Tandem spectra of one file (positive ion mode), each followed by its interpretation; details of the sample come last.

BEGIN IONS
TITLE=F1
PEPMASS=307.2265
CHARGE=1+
67.054 28 C5H7+
81.070 37 C6H9+
83.085 26 C6H11+
93.070 28 C7H9+
95.086 33 C7H11+
97.065 50 C6H9O+
105.070 25 C8H9+
107.086 92 C8H11+
119.086 26 C9H11+
121.101 26 C9H13+
125.096 34 C8H13O+
133.101 44 C10H13+
239.179 25 C18H23+
275.201 100 C18H27O2+
END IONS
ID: Ion formula C19H31O3+; adduct and structure open. (p = 1.00). Retention time: 529 s.

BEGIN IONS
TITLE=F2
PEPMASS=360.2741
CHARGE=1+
81.070 67 C6H9+
93.070 38 C7H9+
107.086 93 C8H11+
121.101 34 C9H13+
125.096 80 C8H13O+
133.101 43 C10H13+
147.117 36 C11H15+
149.133 80 C11H17+
159.117 52 C12H15+
173.118 53 C9H17O3+
177.128 47 C12H17O+
195.138 85 C12H19O2+
203.128 39 C10H19O4+
275.201 100 C18H27O2+
END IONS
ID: Ion C19H38NO5+, likely [M+NH4]+ of C19H34O5; structure open. (p = 0.97). Retention time: 531 s.

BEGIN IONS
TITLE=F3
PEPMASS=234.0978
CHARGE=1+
55.054 4
65.006 7
69.070 59
70.065 3
102.037 5
109.101 4
111.117 6
114.037 17 C5H8NS+
128.053 6 C6H10NS+
136.112 6 C9H14N+
137.120 17
161.099 11 C8H17OS+
170.100 100 C9H16NS+
234.098 60 precursor
END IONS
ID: [M+H]+ of C10H19NOS2. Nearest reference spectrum 1-isothiocyanato-8-methanesulfinyloctane, CS(=O)CCCCCCCCN=C=S; the fit is partial, so an isomer is as likely. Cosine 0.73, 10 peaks. Retention time: 528 s.

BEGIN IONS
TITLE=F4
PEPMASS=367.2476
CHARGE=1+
81.070 62 C6H9+
83.085 91 C6H11+
93.070 57 C7H9+
95.049 98 C6H7O+
95.086 51 C7H11+
107.086 100 C8H11+
111.044 68
121.101 70 C9H13+
135.117 62 C10H15+
145.101 54 C11H13+
149.096 89 C10H13O+
163.112 97 C11H15O+
223.133 65
275.201 92 C18H27O2+
END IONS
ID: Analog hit: FA 18:2;O3 | [M+H-H2O]+ | delta +56.0262 | +C3H4O. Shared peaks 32, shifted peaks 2. Ion formula C21H35O5+. The scaffold is a hypothesis. Retention time: 524 s.

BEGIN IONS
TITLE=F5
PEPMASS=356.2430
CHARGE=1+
131.086 16 C10H11+
145.101 19 C11H13+
149.096 22 C10H13O+
163.112 38 C11H15O+
179.107 17 C11H15O2+
191.107 14 C12H15O2+
201.164 28
211.148 14 C16H19+
219.174 52 C15H23O+
229.159 42 C16H21O+
247.169 100 C16H23O2+
265.180 51 C16H25O3+
321.206 56 C19H29O4+
339.216 78 C19H31O5+
END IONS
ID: Ion C19H34NO5+, likely [M+NH4]+ of C19H30O5; structure open. (p = 0.98). Retention time: 512 s.
Structure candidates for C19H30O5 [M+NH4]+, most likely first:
  CCC=CCC1C(=O)C=CC1CCCCCC(=O)OCC(O)CO (in silico): 13%
  something else: 87%

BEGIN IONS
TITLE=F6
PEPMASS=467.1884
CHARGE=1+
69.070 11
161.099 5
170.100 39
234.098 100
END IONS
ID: No confident match or formula. Retention time: 520 s.

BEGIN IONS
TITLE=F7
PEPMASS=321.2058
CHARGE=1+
121.101 38 C9H13+
131.086 37 C10H11+
133.101 36 C10H13+
145.101 65 C11H13+
149.096 61 C10H13O+
151.112 38 C10H15O+
163.112 100 C11H15O+
179.106 40 C11H15O2+
201.164 47 C15H21+
219.174 69 C15H23O+
229.159 40 C16H21O+
247.169 69 C16H23O2+
265.180 37 C16H25O3+
321.207 35 precursor
END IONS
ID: Ion formula C19H29O4+; adduct and structure open. (p = 0.99). Retention time: 509 s.

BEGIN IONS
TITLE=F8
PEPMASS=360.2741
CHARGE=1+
67.054 41 C5H7+
81.070 64 C6H9+
95.086 41 C7H11+
107.085 92 C8H11+
125.096 86 C8H13O+
133.101 51 C10H13+
149.132 71 C11H17+
155.107 41 C9H15O2+
159.117 52 C12H15+
173.118 85 C9H17O3+
177.127 41 C12H17O+
195.138 88 C12H19O2+
203.128 40 C10H19O4+
275.200 100 C18H27O2+
END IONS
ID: Ion formula C19H38NO5+; adduct and structure open. (p = 0.99). Retention time: 529 s.

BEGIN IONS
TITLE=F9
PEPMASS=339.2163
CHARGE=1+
131.085 38 C10H11+
145.101 45 C11H13+
149.096 61 C10H13O+
151.112 25 C10H15O+
163.112 83 C11H15O+
179.107 33 C11H15O2+
187.148 28 C14H19+
201.164 50 C15H21+
219.174 68 C15H23O+
229.159 53 C16H21O+
247.169 100 C16H23O2+
265.180 46 C16H25O3+
321.206 33 C19H29O4+
339.218 32 precursor
END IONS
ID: Ion formula C19H31O5+; adduct and structure open. (p = 1.00). Retention time: 514 s.

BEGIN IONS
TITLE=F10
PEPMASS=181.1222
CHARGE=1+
93.070 2 C7H9+
95.086 3 C7H11+
97.065 2 C6H9O+
107.085 4 C8H11+
111.044 5 C6H7O2+
116.972 1
121.065 3 C8H9O+
121.101 3 C9H13+
125.060 7 C7H9O2+
135.117 11 C10H15+
139.076 1 C8H11O2+
145.101 3 C11H13+
163.112 13 C11H15O+
181.122 100 precursor
END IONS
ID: Level 3: C11H16O2 | [M+H]+ | Dihydroactinidiolide or isomer | C12=CC(=O)OC1(C)CCCC2(C)C. Belongs to Organoheterocyclic compounds / Benzofurans. Retention time: 516 s.

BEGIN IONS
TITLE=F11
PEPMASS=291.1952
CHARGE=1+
81.070 16 C6H9+
111.080 56 C7H11O+
119.085 20 C9H11+
123.080 11 C8H11O+
145.101 14 C11H13+
147.080 16 C10H11O+
151.075 100 C9H11O2+
189.127 32 C13H17O+
197.117 11 C11H17O3+
207.138 79 C13H19O2+
233.153 16 C15H21O2+
249.147 11
273.184 22 C18H25O2+
291.195 33 precursor
END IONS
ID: Ion formula C18H27O3+; adduct and structure open. (p = 0.99). Retention time: 525 s.

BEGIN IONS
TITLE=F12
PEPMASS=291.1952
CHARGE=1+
95.086 9 C7H11+
111.080 34 C7H11O+
121.101 11 C9H13+
123.081 14 C8H11O+
135.080 12 C9H11O+
145.101 19 C11H13+
151.075 100 C9H11O2+
173.133 11 C13H17+
189.127 35 C13H17O+
197.118 10 C11H17O3+
207.138 92 C13H19O2+
215.144 13 C15H19O+
233.154 29 C15H21O2+
291.195 19 precursor
END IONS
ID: Ion formula C18H27O3+; adduct and structure open. (p = 0.99). Retention time: 509 s.

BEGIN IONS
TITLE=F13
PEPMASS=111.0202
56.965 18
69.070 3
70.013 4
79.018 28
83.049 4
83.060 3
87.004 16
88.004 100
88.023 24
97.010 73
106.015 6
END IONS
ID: Unassigned. Retention time: 511 s.

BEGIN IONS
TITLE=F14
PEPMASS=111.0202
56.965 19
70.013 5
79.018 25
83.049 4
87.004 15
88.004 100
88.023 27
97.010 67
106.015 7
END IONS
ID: Unassigned. Retention time: 524 s.

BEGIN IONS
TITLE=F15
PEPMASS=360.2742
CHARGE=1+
69.070 32 C5H9+
71.049 98 C4H7O+
81.070 45 C6H9+
93.070 46 C7H9+
107.086 54 C8H11+
109.101 32 C8H13+
121.101 60 C9H13+
125.096 47 C8H13O+
133.101 37 C10H13+
159.117 32 C12H15+
173.118 60 C9H17O3+
189.112 43 C9H17O4+
227.164 35 C13H23O3+
275.201 100 C18H27O2+
END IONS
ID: Ion formula C19H38NO5+; adduct and structure open. (p = 1.00). Retention time: 507 s.

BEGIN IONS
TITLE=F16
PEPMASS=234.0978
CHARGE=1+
55.055 4
65.006 8
67.054 3
69.070 62
102.037 3
109.101 4
111.117 5
114.037 18 C5H8NS+
128.053 8 C6H10NS+
136.112 6 C9H14N+
137.120 17
161.099 14 C8H17OS+
170.100 100 C9H16NS+
234.098 59 precursor
END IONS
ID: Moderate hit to 1-isothiocyanato-8-methanesulfinyloctane, S=C=NCCCCCCCCS(C)=O; C10H19NOS2 as [M+H]+. The formula is firmer than the structure. (Organosulfur compounds > Sulfoxides). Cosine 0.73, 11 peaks. Retention time: 531 s.

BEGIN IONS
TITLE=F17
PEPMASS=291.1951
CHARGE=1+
83.086 10 C6H11+
95.086 10 C7H11+
111.081 46 C7H11O+
123.080 9 C8H11O+
151.075 100 C9H11O2+
173.132 12 C13H17+
179.107 9 C11H15O2+
189.127 36 C13H17O+
191.143 23 C13H19O+
197.118 15 C11H17O3+
207.138 87 C13H19O2+
215.143 8 C15H19O+
233.154 93 C15H21O2+
291.195 22 precursor
END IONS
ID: Ion formula C18H27O3+; adduct and structure open. (p = 0.99). Retention time: 522 s.

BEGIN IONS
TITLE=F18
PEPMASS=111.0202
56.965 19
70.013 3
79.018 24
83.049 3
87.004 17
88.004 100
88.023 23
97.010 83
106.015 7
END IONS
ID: Unassigned. Retention time: 535 s.

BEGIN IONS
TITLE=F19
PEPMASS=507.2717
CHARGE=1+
67.054 24 C5H7+
81.070 41 C6H9+
93.070 26 C7H9+
95.086 41 C7H11+
98.984 24 H4O4P+
107.085 22 C8H11+
109.101 21 C8H13+
119.086 16 C9H11+
121.101 24 C9H13+
133.101 16 C10H13+
135.117 19 C10H15+
155.010 39 C3H8O5P+
173.021 18 C3H10O6P+
335.258 100 C21H35O3+
END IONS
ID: [M+H]+ of LPG 18:3, C24H43O9P. (p = 0.90). Retention time: 533 s.

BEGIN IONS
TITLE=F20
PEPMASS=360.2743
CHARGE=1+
67.054 14 C5H7+
81.070 17 C6H9+
95.085 14 C7H11+
97.101 14 C7H13+
107.085 34 C8H11+
109.101 27 C8H13+
125.096 29 C8H13O+
133.101 13 C10H13+
149.132 12 C11H17+
155.107 39 C9H15O2+
173.117 100 C9H17O3+
187.133 24 C10H19O3+
203.128 18 C10H19O4+
275.201 29 C18H27O2+
END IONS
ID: Ion formula C19H38NO5+; adduct and structure open. Class: Fatty Acyls. (p = 1.00). Retention time: 525 s.

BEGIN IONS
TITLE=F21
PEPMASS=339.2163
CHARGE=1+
121.101 25 C9H13+
131.086 35 C10H11+
133.101 25 C10H13+
145.101 48 C11H13+
149.096 51 C10H13O+
163.112 77 C11H15O+
179.107 34 C11H15O2+
201.164 45 C15H21+
219.174 70 C15H23O+
229.159 54 C16H21O+
247.169 100 C16H23O2+
265.180 42 C16H25O3+
321.206 25 C19H29O4+
339.217 36 precursor
END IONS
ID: Ion formula C19H31O5+; adduct and structure open. (p = 1.00). Retention time: 508 s.

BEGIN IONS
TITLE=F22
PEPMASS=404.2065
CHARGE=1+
69.034 14 C4H5O+
83.049 3
93.070 4
105.070 100 C8H9+
111.044 4 C6H7O2+
119.049 4
121.065 54 C8H9O+
129.055 10 C6H9O3+
147.065 8 C6H11O4+
END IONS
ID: Ion C22H30NO6+, likely [M+NH4]+ of C22H26O6; structure open. (p = 0.98). Retention time: 530 s.
Structure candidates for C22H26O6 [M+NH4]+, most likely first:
  Cc1ccc(C2OC3COC(c4ccc(C)cc4)OC3C(C(O)CO)O2)cc1: 47%
  Cc1ccc(C2OCC(C(O)C(O)C3COC(c4ccc(C)cc4)O3)O2)cc1: 9%
  Cc1ccccc1C1OC2COC(c3ccccc3C)OC2C(C(O)CO)O1: 4%
  Cc1ccc(C2OCC(C3OC(c4ccc(C)cc4)OC3C(O)CO)O2)cc1: 3%
  something else: 37%

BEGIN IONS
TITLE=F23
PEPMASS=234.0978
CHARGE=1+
55.054 4
65.006 6
67.054 3
69.070 62
102.037 4
109.101 3
111.117 6
114.037 13 C5H8NS+
128.053 5 C6H10NS+
136.112 5 C9H14N+
137.120 17
161.100 12 C8H17OS+
170.100 100 C9H16NS+
234.098 52 precursor
END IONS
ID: Formula C10H19NOS2, ion [M+H]+. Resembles 1-isothiocyanato-8-methanesulfinyloctane (C(CCCCCCCS(C)=O)N=C=S) but not peak for peak; possibly an isomer. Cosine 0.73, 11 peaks. Retention time: 521 s.

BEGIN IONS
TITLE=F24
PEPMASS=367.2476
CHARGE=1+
81.070 38 C6H9+
83.085 58 C6H11+
93.070 32 C7H9+
95.049 73 C6H7O+
95.085 32 C7H11+
107.086 59 C8H11+
111.044 39
121.101 46 C9H13+
125.096 37 C8H13O+
145.101 38 C11H13+
149.096 67 C10H13O+
163.112 73 C11H15O+
223.133 73
275.200 100 C18H27O2+
END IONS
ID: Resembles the [M+H-H2O]+ spectrum of FA 18:2;O3 (m/z 311.2217); the precursor differs by +C3H4O. 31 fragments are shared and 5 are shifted. Ion formula C21H35O5+. The link is tentative. Retention time: 530 s.

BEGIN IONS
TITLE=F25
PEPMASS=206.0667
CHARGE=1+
88.022 14 C3H6NS+
116.053 100 C5H10NS+
206.067 14 precursor
END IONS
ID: Ion C8H16NOS2+, likely [M+H]+ of C8H15NOS2; structure open. (p = 0.99). Retention time: 508 s.
Structure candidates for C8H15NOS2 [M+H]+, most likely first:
  oxiran-2-ylmethyl N,N-diethylcarbamodithioate, CCN(CC)C(=S)SCC1CO1: 17%
  2-oxopropyl N,N-diethylcarbamodithioate, CCN(CC)C(=S)SCC(C)=O: 9%
  something else: 74%

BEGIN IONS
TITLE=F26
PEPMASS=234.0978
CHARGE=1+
55.054 4
65.006 7
69.070 62
102.037 6
111.117 9
114.037 15 C5H8NS+
128.053 7 C6H10NS+
136.112 7 C9H14N+
137.120 17
161.099 11 C8H17OS+
170.100 100 C9H16NS+
234.098 54 precursor
END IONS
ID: Tentative: 1-isothiocyanato-8-methanesulfinyloctane (C10H19NOS2, [M+H]+), CS(=O)CCCCCCCCN=C=S, or a close isomer. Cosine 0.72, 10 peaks. Retention time: 519 s.

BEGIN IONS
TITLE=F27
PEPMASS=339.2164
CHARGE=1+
131.086 34 C10H11+
133.101 26 C10H13+
145.101 47 C11H13+
149.096 52 C10H13O+
163.112 81 C11H15O+
179.106 34 C11H15O2+
187.148 26 C14H19+
201.164 43 C15H21+
219.174 71 C15H23O+
229.158 57 C16H21O+
247.169 100 C16H23O2+
265.179 47 C16H25O3+
321.206 31 C19H29O4+
339.218 34 precursor
END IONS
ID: Ion formula C19H31O5+; adduct and structure open. (p = 1.00). Retention time: 511 s.

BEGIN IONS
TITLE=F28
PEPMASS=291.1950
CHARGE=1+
83.085 8 C6H11+
95.086 10 C7H11+
107.049 7 C7H7O+
107.086 7 C8H11+
111.080 44 C7H11O+
123.080 12 C8H11O+
151.075 100 C9H11O2+
173.132 11 C13H17+
189.127 36 C13H17O+
191.143 22 C13H19O+
197.117 10 C11H17O3+
207.138 86 C13H19O2+
233.153 89 C15H21O2+
291.195 20 precursor
END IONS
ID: Ion formula C18H27O3+; adduct and structure open. (p = 0.99). Retention time: 518 s.

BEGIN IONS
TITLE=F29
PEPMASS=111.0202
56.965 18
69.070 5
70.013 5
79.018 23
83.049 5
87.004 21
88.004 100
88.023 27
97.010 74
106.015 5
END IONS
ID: No annotation. Retention time: 515 s.

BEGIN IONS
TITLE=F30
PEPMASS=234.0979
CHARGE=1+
62.990 3
65.006 9
69.070 62
102.037 4
109.101 4
111.117 4
114.037 14 C5H8NS+
128.053 6 C6H10NS+
136.112 5 C9H14N+
137.120 16
161.100 12 C8H17OS+
170.100 100 C9H16NS+
234.098 56 precursor
END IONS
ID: C10H19NOS2, [M+H]+: 1-isothiocyanato-8-methanesulfinyloctane or an isomer (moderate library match). S=C=NCCCCCCCCS(C)=O. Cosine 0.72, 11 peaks. Retention time: 526 s.

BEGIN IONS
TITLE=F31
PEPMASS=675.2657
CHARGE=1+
497.185 6
511.201 1
556.194 2
557.208 4
616.219 3 C31H34F3N3O5P+
643.239 23 C31H35F3N6O4P+
644.248 31 C31H36F3N6O4P+•
645.255 5 C31H37F3N6O4P+
657.255 29 C32H37F3N6O4P+
660.240 6
675.266 100 precursor
END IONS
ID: Level 4: C32H39F3N6O5P+. Retention time: 523 s.

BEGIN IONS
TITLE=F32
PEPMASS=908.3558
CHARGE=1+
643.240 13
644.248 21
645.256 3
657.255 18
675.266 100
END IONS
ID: Unassigned. Retention time: 520 s.

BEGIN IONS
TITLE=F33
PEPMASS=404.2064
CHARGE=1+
69.034 12 C4H5O+
85.028 3
93.070 3
105.070 100 C8H9+
111.044 5 C6H7O2+
121.065 51 C8H9O+
129.055 10 C6H9O3+
147.065 8 C6H11O4+
END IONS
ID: Ion C22H30NO6+, likely [M+NH4]+ of C22H26O6; structure open. (p = 0.98). Retention time: 527 s.
Structure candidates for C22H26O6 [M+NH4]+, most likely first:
  Cc1ccc(C2OC3COC(c4ccc(C)cc4)OC3C(C(O)CO)O2)cc1: 47%
  Cc1ccc(C2OCC(C(O)C(O)C3COC(c4ccc(C)cc4)O3)O2)cc1: 9%
  Cc1ccccc1C1OC2COC(c3ccccc3C)OC2C(C(O)CO)O1: 4%
  Cc1ccc(C2OCC(C3OC(c4ccc(C)cc4)OC3C(O)CO)O2)cc1: 3%
  something else: 37%

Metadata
Organism or sample type: Arabidopsis thaliana
MS platform: Q Exactive
Genotype: tt4-2 mutant expressing kava SPS1
Data set: Expression of kava SPS1, SPS2, and CHS in Arabidopsis thaliana
Accession: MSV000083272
